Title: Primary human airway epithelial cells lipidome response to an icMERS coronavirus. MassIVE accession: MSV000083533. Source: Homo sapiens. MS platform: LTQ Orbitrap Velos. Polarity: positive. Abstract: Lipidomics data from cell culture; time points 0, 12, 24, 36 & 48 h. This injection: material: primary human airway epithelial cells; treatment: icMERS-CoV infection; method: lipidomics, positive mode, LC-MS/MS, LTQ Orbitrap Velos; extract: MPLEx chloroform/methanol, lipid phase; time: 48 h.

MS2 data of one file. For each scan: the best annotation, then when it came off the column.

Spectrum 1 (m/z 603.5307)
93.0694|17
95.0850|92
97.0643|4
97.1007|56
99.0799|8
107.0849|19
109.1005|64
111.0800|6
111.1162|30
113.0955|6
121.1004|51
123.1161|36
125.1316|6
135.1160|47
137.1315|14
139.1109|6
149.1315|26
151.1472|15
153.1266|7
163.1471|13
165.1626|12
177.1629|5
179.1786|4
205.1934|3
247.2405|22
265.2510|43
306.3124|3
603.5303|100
The ion is C39H71O4+. Likely class: Glycerolipids. Eluted at 69.8 min.
Peaks: m/z 93.0694 C7H9+ | m/z 95.0850 C7H11+ | m/z 97.1007 C7H13+ | m/z 99.0799 C6H11O+ | m/z 107.0849 C8H11+ | m/z 109.1005 C8H13+ | m/z 111.0800 C7H11O+ | m/z 111.1162 C8H15+ | m/z 113.0955 C7H13O+ | m/z 121.1004 C9H13+ | m/z 123.1161 C9H15+ | m/z 125.1316 C9H17+ | m/z 135.1160 C10H15+ | m/z 137.1315 C10H17+ | m/z 139.1109 C9H15O+ | m/z 149.1315 C11H17+ | m/z 151.1472 C11H19+ | m/z 153.1266 C10H17O+ | m/z 163.1471 C12H19+ | m/z 165.1626 C12H21+ | m/z 177.1629 C13H21+ | m/z 247.2405 C18H31+ | m/z 265.2510 C18H33O+ | m/z 603.5303 precursor

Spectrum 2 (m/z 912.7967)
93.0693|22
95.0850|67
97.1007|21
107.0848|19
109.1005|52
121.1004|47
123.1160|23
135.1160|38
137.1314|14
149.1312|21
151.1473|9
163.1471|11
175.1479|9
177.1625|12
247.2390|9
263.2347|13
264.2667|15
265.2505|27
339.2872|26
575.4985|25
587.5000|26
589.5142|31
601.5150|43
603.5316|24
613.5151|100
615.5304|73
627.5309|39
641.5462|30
Lipid: TG 55:5 (C58H102O6, [M+NH4]+). Eluted at 70.4 min.
Peaks: m/z 93.0693 C7H9+ | m/z 95.0850 C7H11+ | m/z 97.1007 C7H13+ | m/z 107.0848 C8H11+ | m/z 109.1005 C8H13+ | m/z 121.1004 C9H13+ | m/z 123.1160 C9H15+ | m/z 135.1160 C10H15+ | m/z 137.1314 C10H17+ | m/z 149.1312 C11H17+ | m/z 151.1473 C11H19+ | m/z 163.1471 C12H19+ | m/z 175.1479 C13H19+ | m/z 177.1625 C13H21+ | m/z 263.2347 C18H31O+ | m/z 264.2667 C18H34N+ | m/z 265.2505 C18H33O+ | m/z 339.2872 C21H39O3+ | m/z 575.4985 C37H67O4+ | m/z 587.5000 C38H67O4+ | m/z 589.5142 C38H69O4+ | m/z 601.5150 C39H69O4+ | m/z 603.5316 C39H71O4+ | m/z 613.5151 C40H69O4+ | m/z 615.5304 C40H71O4+ | m/z 627.5309 C41H71O4+ | m/z 641.5462 C42H73O4+

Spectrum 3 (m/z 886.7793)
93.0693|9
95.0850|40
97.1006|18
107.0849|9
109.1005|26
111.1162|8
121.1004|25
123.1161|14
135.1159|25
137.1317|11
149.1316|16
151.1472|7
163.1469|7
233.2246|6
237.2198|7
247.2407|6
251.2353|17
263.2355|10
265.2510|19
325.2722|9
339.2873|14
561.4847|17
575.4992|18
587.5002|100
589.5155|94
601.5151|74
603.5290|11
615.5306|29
Level 3: TG 53:4 | C56H100O6 | [M+NH4]+. Eluted at 70.3 min.
Peaks: m/z 93.0693 C7H9+ | m/z 95.0850 C7H11+ | m/z 97.1006 C7H13+ | m/z 107.0849 C8H11+ | m/z 109.1005 C8H13+ | m/z 111.1162 C8H15+ | m/z 121.1004 C9H13+ | m/z 123.1161 C9H15+ | m/z 135.1159 C10H15+ | m/z 137.1317 C10H17+ | m/z 149.1316 C11H17+ | m/z 151.1472 C11H19+ | m/z 163.1469 C12H19+ | m/z 233.2246 C17H29+ | m/z 237.2198 C16H29O+ | m/z 247.2407 C18H31+ | m/z 251.2353 C17H31O+ | m/z 263.2355 C18H31O+ | m/z 265.2510 C18H33O+ | m/z 325.2722 C20H37O3+ | m/z 339.2873 C21H39O3+ | m/z 561.4847 C36H65O4+ | m/z 575.4992 C37H67O4+ | m/z 587.5002 C38H67O4+ | m/z 589.5155 C38H69O4+ | m/z 601.5151 C39H69O4+ | m/z 603.5290 C39H71O4+ | m/z 615.5306 C40H71O4+

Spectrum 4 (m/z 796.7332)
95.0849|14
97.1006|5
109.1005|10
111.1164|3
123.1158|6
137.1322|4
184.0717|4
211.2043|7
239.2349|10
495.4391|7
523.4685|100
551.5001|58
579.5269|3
Level 3: TG 46:0 | C49H94O6 | [M+NH4]+. Sum composition; the individual chains are not resolved. Eluted at 70.5 min.
Peaks: m/z 95.0849 C7H11+ | m/z 97.1006 C7H13+ | m/z 109.1005 C8H13+ | m/z 123.1158 C9H15+ | m/z 137.1322 C10H17+ | m/z 211.2043 C14H27O+ | m/z 239.2349 C16H31O+ | m/z 495.4391 C31H59O4+ | m/z 523.4685 C33H63O4+ | m/z 551.5001 C35H67O4+

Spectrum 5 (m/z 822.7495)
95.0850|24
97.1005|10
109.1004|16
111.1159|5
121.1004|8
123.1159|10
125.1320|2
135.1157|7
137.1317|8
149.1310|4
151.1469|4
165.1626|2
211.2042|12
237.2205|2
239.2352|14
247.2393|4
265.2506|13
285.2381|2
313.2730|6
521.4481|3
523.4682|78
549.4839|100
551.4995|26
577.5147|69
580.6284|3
triacylglycerol; TG 48:1; C51H96O6; [M+NH4]+. Only the total of carbons and double bonds is known. Eluted at 70.5 min.
Peaks: m/z 95.0850 C7H11+ | m/z 97.1005 C7H13+ | m/z 109.1004 C8H13+ | m/z 111.1159 C8H15+ | m/z 121.1004 C9H13+ | m/z 123.1159 C9H15+ | m/z 135.1157 C10H15+ | m/z 137.1317 C10H17+ | m/z 211.2042 C14H27O+ | m/z 239.2352 C16H31O+ | m/z 265.2506 C18H33O+ | m/z 313.2730 C19H37O3+ | m/z 523.4682 C33H63O4+ | m/z 549.4839 C35H65O4+ | m/z 551.4995 C35H67O4+ | m/z 577.5147 C37H69O4+

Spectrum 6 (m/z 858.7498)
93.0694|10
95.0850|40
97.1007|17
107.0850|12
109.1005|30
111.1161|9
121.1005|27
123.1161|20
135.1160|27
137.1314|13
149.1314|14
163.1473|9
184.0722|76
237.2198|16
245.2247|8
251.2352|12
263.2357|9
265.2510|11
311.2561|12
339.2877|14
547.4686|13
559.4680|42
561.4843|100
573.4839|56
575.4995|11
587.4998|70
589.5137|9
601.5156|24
[M+NH4]+ of TG 51:4, C54H96O6 (rule-based lipid annotation). Eluted at 69.5 min.
Peaks: m/z 93.0694 C7H9+ | m/z 95.0850 C7H11+ | m/z 97.1007 C7H13+ | m/z 107.0850 C8H11+ | m/z 109.1005 C8H13+ | m/z 111.1161 C8H15+ | m/z 121.1005 C9H13+ | m/z 123.1161 C9H15+ | m/z 135.1160 C10H15+ | m/z 137.1314 C10H17+ | m/z 149.1314 C11H17+ | m/z 163.1473 C12H19+ | m/z 237.2198 C16H29O+ | m/z 245.2247 C18H29+ | m/z 251.2352 C17H31O+ | m/z 263.2357 C18H31O+ | m/z 265.2510 C18H33O+ | m/z 311.2561 C19H35O3+ | m/z 339.2877 C21H39O3+ | m/z 547.4686 C35H63O4+ | m/z 559.4680 C36H63O4+ | m/z 561.4843 C36H65O4+ | m/z 573.4839 C37H65O4+ | m/z 575.4995 C37H67O4+ | m/z 587.4998 C38H67O4+ | m/z 589.5137 C38H69O4+ | m/z 601.5156 C39H69O4+

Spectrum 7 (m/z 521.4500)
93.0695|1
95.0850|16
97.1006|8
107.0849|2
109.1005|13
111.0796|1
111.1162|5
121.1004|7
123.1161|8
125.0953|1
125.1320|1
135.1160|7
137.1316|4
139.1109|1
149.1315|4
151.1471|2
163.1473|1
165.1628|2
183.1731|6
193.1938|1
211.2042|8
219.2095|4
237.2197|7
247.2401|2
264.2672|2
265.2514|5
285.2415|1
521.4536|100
Likely formula C33H62O5 ([M+H-H2O]+, ion C33H61O4+). Likely class: Glycerolipids. Eluted at 69.6 min.
Peaks: m/z 93.0695 C7H9+ | m/z 95.0850 C7H11+ | m/z 97.1006 C7H13+ | m/z 107.0849 C8H11+ | m/z 109.1005 C8H13+ | m/z 111.0796 C7H11O+ | m/z 111.1162 C8H15+ | m/z 121.1004 C9H13+ | m/z 123.1161 C9H15+ | m/z 125.0953 C8H13O+ | m/z 125.1320 C9H17+ | m/z 135.1160 C10H15+ | m/z 137.1316 C10H17+ | m/z 139.1109 C9H15O+ | m/z 149.1315 C11H17+ | m/z 151.1471 C11H19+ | m/z 163.1473 C12H19+ | m/z 165.1628 C12H21+ | m/z 183.1731 C12H23O+ | m/z 193.1938 C14H25+ | m/z 211.2042 C14H27O+ | m/z 219.2095 C16H27+ | m/z 237.2197 C16H29O+ | m/z 247.2401 C18H31+ | m/z 265.2514 C18H33O+ | m/z 285.2415 C17H33O3+ | m/z 521.4536 precursor

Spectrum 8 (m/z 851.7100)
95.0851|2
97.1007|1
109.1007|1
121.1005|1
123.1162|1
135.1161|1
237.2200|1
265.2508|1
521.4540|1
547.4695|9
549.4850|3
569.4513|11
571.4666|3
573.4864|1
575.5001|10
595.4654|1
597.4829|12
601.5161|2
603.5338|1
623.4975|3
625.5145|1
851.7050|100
Likely formula C53H96O6 ([M+Na]+, ion C53H96NaO6+). Likely class: Glycerolipids. Eluted at 69.8 min.
Peaks: m/z 95.0851 C7H11+ | m/z 97.1007 C7H13+ | m/z 109.1007 C8H13+ | m/z 121.1005 C9H13+ | m/z 123.1162 C9H15+ | m/z 135.1161 C10H15+ | m/z 237.2200 C16H29O+ | m/z 265.2508 C18H33O+ | m/z 521.4540 C33H61O4+ | m/z 573.4864 C37H65O4+ | m/z 595.4654 C37H64NaO4+ | m/z 603.5338 C39H71O4+ | m/z 623.4975 C39H68NaO4+ | m/z 851.7050 precursor

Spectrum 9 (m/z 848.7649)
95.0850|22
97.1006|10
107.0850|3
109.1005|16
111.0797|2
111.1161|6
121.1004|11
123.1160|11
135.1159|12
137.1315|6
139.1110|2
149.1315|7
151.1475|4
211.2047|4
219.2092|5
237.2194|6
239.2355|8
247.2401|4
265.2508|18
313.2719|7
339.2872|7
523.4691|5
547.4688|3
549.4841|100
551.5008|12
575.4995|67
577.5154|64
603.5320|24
[M+NH4]+ of TG 50:2, C53H98O6 (rule-based lipid annotation). Eluted at 70.6 min.
Peaks: m/z 95.0850 C7H11+ | m/z 97.1006 C7H13+ | m/z 109.1005 C8H13+ | m/z 111.1161 C8H15+ | m/z 121.1004 C9H13+ | m/z 123.1160 C9H15+ | m/z 135.1159 C10H15+ | m/z 137.1315 C10H17+ | m/z 149.1315 C11H17+ | m/z 219.2092 C16H27+ | m/z 237.2194 C16H29O+ | m/z 239.2355 C16H31O+ | m/z 247.2401 C18H31+ | m/z 265.2508 C18H33O+ | m/z 313.2719 C19H37O3+ | m/z 339.2872 C21H39O3+ | m/z 523.4691 C33H63O4+ | m/z 549.4841 C35H65O4+ | m/z 551.5008 C35H67O4+ | m/z 575.4995 C37H67O4+ | m/z 577.5154 C37H69O4+ | m/z 603.5320 C39H71O4+

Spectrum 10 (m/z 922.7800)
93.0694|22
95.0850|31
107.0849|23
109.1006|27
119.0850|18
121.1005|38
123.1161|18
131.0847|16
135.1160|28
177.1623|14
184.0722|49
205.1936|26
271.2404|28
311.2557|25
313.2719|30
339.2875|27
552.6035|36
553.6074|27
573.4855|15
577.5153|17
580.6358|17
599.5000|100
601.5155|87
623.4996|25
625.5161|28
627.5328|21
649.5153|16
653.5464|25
The ion is best explained as C59H104NO6+. Eluted at 70.3 min.
Peaks: m/z 93.0694 C7H9+ | m/z 95.0850 C7H11+ | m/z 107.0849 C8H11+ | m/z 109.1006 C8H13+ | m/z 119.0850 C9H11+ | m/z 121.1005 C9H13+ | m/z 123.1161 C9H15+ | m/z 131.0847 C10H11+ | m/z 135.1160 C10H15+ | m/z 177.1623 C13H21+ | m/z 184.0722 C9H12O4+• | m/z 205.1936 C15H25+ | m/z 271.2404 C20H31+ | m/z 311.2557 C19H35O3+ | m/z 313.2719 C19H37O3+ | m/z 339.2875 C21H39O3+ | m/z 552.6035 C37H78NO+ | m/z 573.4855 C37H65O4+ | m/z 577.5153 C37H69O4+ | m/z 580.6358 C39H82NO+ | m/z 599.5000 C39H67O4+ | m/z 601.5155 C39H69O4+ | m/z 623.4996 C41H67O4+ | m/z 625.5161 C41H69O4+ | m/z 627.5328 C41H71O4+ | m/z 649.5153 C43H69O4+ | m/z 653.5464 C43H73O4+

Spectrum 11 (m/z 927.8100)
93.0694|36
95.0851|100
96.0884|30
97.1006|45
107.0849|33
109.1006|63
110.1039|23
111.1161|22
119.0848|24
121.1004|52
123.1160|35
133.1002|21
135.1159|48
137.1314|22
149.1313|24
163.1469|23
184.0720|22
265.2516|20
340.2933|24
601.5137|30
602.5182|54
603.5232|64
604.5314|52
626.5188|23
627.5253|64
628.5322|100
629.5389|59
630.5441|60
Best ion formula, uncertain: C58H107N2O6+. Another ion of the same compound would help confirm this. Eluted at 70.3 min.
Peaks: m/z 93.0694 C7H9+ | m/z 95.0851 C7H11+ | m/z 97.1006 C7H13+ | m/z 107.0849 C8H11+ | m/z 109.1006 C8H13+ | m/z 111.1161 C8H15+ | m/z 119.0848 C9H11+ | m/z 121.1004 C9H13+ | m/z 123.1160 C9H15+ | m/z 133.1002 C10H13+ | m/z 135.1159 C10H15+ | m/z 137.1314 C10H17+ | m/z 149.1313 C11H17+ | m/z 163.1469 C12H19+ | m/z 184.0720 C9H12O4+• | m/z 265.2516 C18H33O+ | m/z 627.5253 C36H71N2O6+ | m/z 630.5441 C40H72NO4+

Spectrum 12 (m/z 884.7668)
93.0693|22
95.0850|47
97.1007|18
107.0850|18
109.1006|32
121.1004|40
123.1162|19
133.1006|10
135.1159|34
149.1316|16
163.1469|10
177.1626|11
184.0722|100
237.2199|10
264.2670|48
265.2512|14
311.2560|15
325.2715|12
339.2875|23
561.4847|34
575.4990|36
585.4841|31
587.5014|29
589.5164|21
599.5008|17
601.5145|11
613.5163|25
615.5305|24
The ion is best explained as C56H102NO6+. Eluted at 69.9 min.
Peaks: m/z 93.0693 C7H9+ | m/z 95.0850 C7H11+ | m/z 97.1007 C7H13+ | m/z 107.0850 C8H11+ | m/z 109.1006 C8H13+ | m/z 121.1004 C9H13+ | m/z 123.1162 C9H15+ | m/z 133.1006 C10H13+ | m/z 135.1159 C10H15+ | m/z 149.1316 C11H17+ | m/z 163.1469 C12H19+ | m/z 177.1626 C13H21+ | m/z 184.0722 C9H12O4+• | m/z 237.2199 C16H29O+ | m/z 264.2670 C18H34N+ | m/z 265.2512 C18H33O+ | m/z 311.2560 C19H35O3+ | m/z 325.2715 C20H37O3+ | m/z 339.2875 C21H39O3+ | m/z 561.4847 C36H65O4+ | m/z 575.4990 C37H67O4+ | m/z 585.4841 C38H65O4+ | m/z 587.5014 C38H67O4+ | m/z 589.5164 C38H69O4+ | m/z 599.5008 C39H67O4+ | m/z 601.5145 C39H69O4+ | m/z 613.5163 C40H69O4+ | m/z 615.5305 C40H71O4+
